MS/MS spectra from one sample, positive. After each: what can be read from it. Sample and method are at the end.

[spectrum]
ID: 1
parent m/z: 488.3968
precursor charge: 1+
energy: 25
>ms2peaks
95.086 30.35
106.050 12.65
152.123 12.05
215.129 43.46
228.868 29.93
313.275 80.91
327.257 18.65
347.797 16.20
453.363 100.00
Likely formula C27H50O6 ([M+NH4]+, ion C27H54NO6+). Estimated probability 0.96. Elutes at 23.1 min.
Peak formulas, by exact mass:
  95.086 C7H11+
  215.129 C11H19O4+
  313.275 C19H37O3+ loss of C8H17NO3
  453.363 C27H49O5+ loss of H2O + NH3

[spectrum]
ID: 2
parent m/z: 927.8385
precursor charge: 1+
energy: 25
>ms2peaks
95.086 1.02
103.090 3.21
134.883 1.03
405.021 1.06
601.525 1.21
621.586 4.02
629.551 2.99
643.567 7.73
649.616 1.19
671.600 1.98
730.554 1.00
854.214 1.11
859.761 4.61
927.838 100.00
Best ion formula, uncertain: C58H112NaO6+. Elutes at 17.9 min.
Peak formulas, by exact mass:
  95.086 C7H11+
  629.551 C39H74NaO4+
  643.567 C40H76NaO4+
  671.600 C42H80NaO4+
  927.838 C58H112NaO6+ (precursor)

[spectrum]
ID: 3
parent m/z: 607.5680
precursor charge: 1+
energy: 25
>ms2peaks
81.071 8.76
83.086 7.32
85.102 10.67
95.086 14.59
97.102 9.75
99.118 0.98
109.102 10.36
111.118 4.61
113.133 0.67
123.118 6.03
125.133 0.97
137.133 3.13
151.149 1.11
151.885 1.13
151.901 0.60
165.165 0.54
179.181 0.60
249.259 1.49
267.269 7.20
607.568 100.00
Composition C39H75O4+; not identified further. Estimated probability 1.00. Elutes at 17.6 min.
Peak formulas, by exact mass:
  81.071 C6H9+
  83.086 C6H11+
  85.102 C6H13+
  95.086 C7H11+
  97.102 C7H13+
  99.118 C7H15+
  109.102 C8H13+
  111.118 C8H15+
  113.133 C8H17+
  123.118 C9H15+
  125.133 C9H17+
  137.133 C10H17+
  151.149 C11H19+
  179.181 C13H23+
  249.259 C18H33+
  607.568 C39H75O4+ (precursor)

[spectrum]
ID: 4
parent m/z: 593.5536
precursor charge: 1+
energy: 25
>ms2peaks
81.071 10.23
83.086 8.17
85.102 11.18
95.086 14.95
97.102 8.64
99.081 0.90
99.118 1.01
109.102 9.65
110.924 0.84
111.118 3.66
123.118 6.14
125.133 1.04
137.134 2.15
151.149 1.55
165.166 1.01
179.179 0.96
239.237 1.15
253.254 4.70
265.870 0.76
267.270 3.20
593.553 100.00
Best ion formula, uncertain: C38H73O4+. Elutes at 17.5 min.
Peak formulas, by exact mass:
  81.071 C6H9+
  83.086 C6H11+
  85.102 C6H13+
  95.086 C7H11+
  97.102 C7H13+
  99.081 C6H11O+
  99.118 C7H15+
  109.102 C8H13+
  111.118 C8H15+
  123.118 C9H15+
  125.133 C9H17+
  137.134 C10H17+
  151.149 C11H19+
  165.166 C12H21+
  267.270 C18H35O+
  593.553 C38H73O4+ (precursor)

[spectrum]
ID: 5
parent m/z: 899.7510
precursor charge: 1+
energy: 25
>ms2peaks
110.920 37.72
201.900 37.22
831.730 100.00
Best ion formula, uncertain: C55H104KO6+. Elutes at 20.4 min.
Peak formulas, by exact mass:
  831.730 C51H100KO5+ loss of C4H4O

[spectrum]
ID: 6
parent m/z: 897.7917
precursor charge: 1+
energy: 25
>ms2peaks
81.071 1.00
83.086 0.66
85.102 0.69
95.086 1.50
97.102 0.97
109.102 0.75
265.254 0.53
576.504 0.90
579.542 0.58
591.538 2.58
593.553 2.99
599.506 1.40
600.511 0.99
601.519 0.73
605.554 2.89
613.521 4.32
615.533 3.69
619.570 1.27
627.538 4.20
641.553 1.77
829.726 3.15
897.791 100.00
Likely formula C56H106O6 ([M+Na]+, ion C56H106NaO6+). Likely class: Glycerolipids. Estimated probability 0.96. Elutes at 17.5 min.
Peak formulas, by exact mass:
  81.071 C6H9+
  83.086 C6H11+
  85.102 C6H13+
  95.086 C7H11+
  97.102 C7H13+
  109.102 C8H13+
  265.254 C18H33O+
  593.553 C36H74NaO4+
  599.506 C37H68NaO4+
  613.521 C38H70NaO4+
  627.538 C39H72NaO4+
  641.553 C40H74NaO4+
  897.791 C56H106NaO6+ (precursor)

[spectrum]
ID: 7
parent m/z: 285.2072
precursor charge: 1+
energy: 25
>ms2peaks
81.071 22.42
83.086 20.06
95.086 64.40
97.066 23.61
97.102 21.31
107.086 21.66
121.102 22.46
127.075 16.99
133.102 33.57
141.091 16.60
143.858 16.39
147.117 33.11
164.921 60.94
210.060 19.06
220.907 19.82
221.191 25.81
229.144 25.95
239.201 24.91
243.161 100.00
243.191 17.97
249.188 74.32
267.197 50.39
Composition C16H29O4+; not identified further. Estimated probability 0.98. Elutes at 22.4 min.
Peak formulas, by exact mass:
  81.071 C6H9+
  83.086 C6H11+
  95.086 C7H11+ loss of C9H18O4
  97.066 C6H9O+ loss of C10H20O3
  97.102 C7H13+ loss of C9H16O4
  107.086 C8H11+ loss of C8H18O4
  121.102 C9H13+ loss of C7H16O4
  133.102 C10H13+ loss of C6H16O4
  141.091 C8H13O2+ loss of C8H16O2
  147.117 C11H15+ loss of C5H14O4
  229.144 C12H21O4+ loss of C4H8
  243.161 C13H23O4+ loss of C3H6
  249.188 C16H25O2+ loss of 2 H2O

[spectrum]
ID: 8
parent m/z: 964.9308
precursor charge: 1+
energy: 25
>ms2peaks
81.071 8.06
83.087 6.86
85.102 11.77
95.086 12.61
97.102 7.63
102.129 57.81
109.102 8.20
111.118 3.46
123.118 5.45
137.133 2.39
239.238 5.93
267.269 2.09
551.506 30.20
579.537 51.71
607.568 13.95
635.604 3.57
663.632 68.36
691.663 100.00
Composition C61H122NO6+; not identified further. Estimated probability 0.98. Elutes at 18.1 min.
Peak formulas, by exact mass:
  81.071 C6H9+
  83.087 C6H11+
  85.102 C6H13+
  95.086 C7H11+
  97.102 C7H13+
  109.102 C8H13+
  123.118 C9H15+
  239.238 C16H31O+
  551.506 C35H67O4+
  663.632 C43H83O4+
  691.663 C45H87O4+

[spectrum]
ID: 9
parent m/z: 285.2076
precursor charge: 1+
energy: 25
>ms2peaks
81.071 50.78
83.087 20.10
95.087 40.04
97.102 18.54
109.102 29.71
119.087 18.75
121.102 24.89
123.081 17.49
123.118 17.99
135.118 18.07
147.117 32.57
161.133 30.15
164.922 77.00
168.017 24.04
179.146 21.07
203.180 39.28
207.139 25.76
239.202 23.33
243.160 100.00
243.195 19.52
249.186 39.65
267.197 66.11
Composition C16H29O4+; not identified further. Estimated probability 0.98. Elutes at 22.0 min.
Peak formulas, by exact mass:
  81.071 C6H9+
  83.087 C6H11+
  95.087 C7H11+ loss of C9H18O4
  97.102 C7H13+ loss of C9H16O4
  109.102 C8H13+ loss of C8H16O4
  119.087 C9H11+ loss of C7H18O4
  121.102 C9H13+ loss of C7H16O4
  123.081 C8H11O+ loss of C8H18O3
  123.118 C9H15+ loss of C7H14O4
  135.118 C10H15+ loss of C6H14O4
  147.117 C11H15+ loss of C5H14O4
  203.180 C15H23+ loss of CH6O4
  207.139 C13H19O2+ loss of C3H10O2
  239.202 C15H27O2+ loss of CH2O2
  243.160 C13H23O4+ loss of C3H6
  249.186 C16H25O2+ loss of 2 H2O
  267.197 C16H27O3+ loss of H2O

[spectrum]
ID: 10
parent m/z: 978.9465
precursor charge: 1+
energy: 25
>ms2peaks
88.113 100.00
Composition C62H124NO6+; not identified further. Likely class: Glycerolipids. Estimated probability 0.96. Elutes at 17.8 min.

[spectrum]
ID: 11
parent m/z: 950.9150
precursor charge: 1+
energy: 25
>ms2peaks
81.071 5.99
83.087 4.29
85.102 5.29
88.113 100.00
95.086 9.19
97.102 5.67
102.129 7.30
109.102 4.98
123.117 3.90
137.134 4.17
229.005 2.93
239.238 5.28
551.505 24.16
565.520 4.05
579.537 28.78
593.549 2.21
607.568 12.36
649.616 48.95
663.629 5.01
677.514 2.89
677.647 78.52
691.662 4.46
Composition C60H120NO6+; not identified further. Likely class: Glycerolipids. Estimated probability 0.99. Elutes at 18.1 min.
Peak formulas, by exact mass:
  81.071 C6H9+
  83.087 C6H11+
  85.102 C6H13+
  95.086 C7H11+
  97.102 C7H13+
  109.102 C8H13+
  137.134 C10H17+
  239.238 C16H31O+
  579.537 C37H71O4+
  649.616 C42H81O4+
  677.647 C44H85O4+

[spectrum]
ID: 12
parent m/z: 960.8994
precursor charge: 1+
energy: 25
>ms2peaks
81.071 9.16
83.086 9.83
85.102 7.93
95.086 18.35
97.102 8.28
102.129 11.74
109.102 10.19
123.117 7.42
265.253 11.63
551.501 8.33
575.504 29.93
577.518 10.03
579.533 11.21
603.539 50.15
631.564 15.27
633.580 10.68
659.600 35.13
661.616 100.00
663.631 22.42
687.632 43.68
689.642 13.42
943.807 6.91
Composition C61H118NO6+; not identified further. Estimated probability 1.00. Elutes at 17.8 min.
Peak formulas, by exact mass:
  81.071 C6H9+
  83.086 C6H11+
  85.102 C6H13+
  95.086 C7H11+
  97.102 C7H13+
  109.102 C8H13+
  123.117 C9H15+
  603.539 C39H71O4+
  661.616 C43H81O4+
  687.632 C45H83O4+

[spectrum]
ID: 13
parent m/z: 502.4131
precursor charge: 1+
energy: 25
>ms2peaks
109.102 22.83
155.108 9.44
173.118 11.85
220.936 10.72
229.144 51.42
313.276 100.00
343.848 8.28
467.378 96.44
Composition C28H56NO6+; not identified further. Estimated probability 1.00. Elutes at 24.0 min.
Peak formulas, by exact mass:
  109.102 C8H13+
  155.108 C9H15O2+
  173.118 C9H17O3+
  229.144 C12H21O4+
  313.276 C19H37O3+ loss of C9H19NO3
  467.378 C28H51O5+ loss of H2O + NH3

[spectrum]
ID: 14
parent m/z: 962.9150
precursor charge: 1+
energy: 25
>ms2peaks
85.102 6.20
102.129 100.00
Composition C61H120NO6+; not identified further. Estimated probability 0.99. Elutes at 18.9 min.
Peak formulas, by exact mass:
  85.102 C6H13+

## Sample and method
Species: Mus musculus
MS platform: Thermo Q Exactive Plus Orbitrap
Sample metadata: time: 16 weeks; treatment: normal diet; genotype: wild type; material: liver; method: positive mode, reversed phase C18; chromatography: Reversed phase; ACQUITY UPLC CSH C18 (100 x 2.1mm,1.7um)
Dataset: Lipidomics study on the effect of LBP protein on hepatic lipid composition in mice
